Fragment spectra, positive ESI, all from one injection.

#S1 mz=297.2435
95.086;0.15 C7H11+
97.099;0.09
99.084;0.21
123.114;0.12
125.098;0.11
151.113;0.11 C10H15O+
153.132;0.11
159.086;0.10
159.119;0.09
163.152;0.16
233.228;0.14 C17H29+ loss of CH2O2 + H2O
241.114;0.10
279.233;1.00 C18H31O2+ loss of H2O
280.239;0.16
ID: The ion is C18H33O3+. Retention 5.3 min.

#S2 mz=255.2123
91.054;0.05 C7H7+
117.067;0.08
129.067;0.06
131.083;0.32
143.085;0.24 C11H11+
144.087;0.09
159.119;0.09
173.133;1.00 C13H17+ loss of C6H10
174.094;0.04
174.138;0.11
185.132;0.17 C14H17+ loss of C5H10
186.138;0.08
227.068;0.04
229.058;0.04
ID: The ion is C19H27+. Possibly formed in the source. Retention 5.4 min.

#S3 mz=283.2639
81.069;0.29 C6H9+
83.085;0.33 C6H11+
85.101;0.31 C6H13+
95.084;0.23 C7H11+
97.100;0.33
135.117;0.32 C10H15+
149.132;0.33 C11H17+
153.129;0.27
163.148;0.37
167.143;0.28 C11H19O+
177.163;0.40
181.160;0.34
247.243;1.00 C18H31+ loss of 2 H2O
265.254;0.77 C18H33O+ loss of H2O
ID: The ion is C18H35O2+. Retention 5.4 min.

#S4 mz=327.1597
99.080;0.12 C6H11O+
119.050;0.16 C8H7O+
136.059;0.13
137.062;0.40
141.119;0.13
151.076;1.00 C9H11O2+
165.095;0.25
166.100;0.16
188.085;0.17
194.108;0.12 C15H14+•
203.108;0.40 C13H15O2+
237.110;0.11
285.282;0.21
313.134;0.16
ID: The ion is C20H23O4+. Retention 5.7 min.
Possible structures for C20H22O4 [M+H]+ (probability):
- CC=Cc1cc(OC)c2c(c1)C(C)C(c1ccc(O)c(OC)c1)O2 (13%)
- not listed (87%)

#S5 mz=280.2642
83.086;0.11 C6H11+
95.086;0.16 C7H11+
109.101;0.12 C8H13+
161.135;0.09
165.129;0.07
165.164;0.12 C12H21+
175.149;0.09
179.183;0.14
191.185;0.08
219.210;0.08 C16H27+ loss of C2H7NO
245.227;0.37 C18H29+ loss of H2O + NH3
263.238;1.00 C18H31O+ loss of NH3
264.241;0.13
280.265;0.81 C18H34NO+ precursor
ID: The ion is C18H34NO+. Retention 5.8 min.

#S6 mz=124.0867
80.049;0.02 C5H6N+ loss of CH4N2
83.060;0.07 C4H7N2+ loss of C2H3N
85.041;0.02
108.067;0.02
124.086;1.00 C6H10N3+ precursor
ID: The ion is C6H10N3+. Retention 8.4 min.
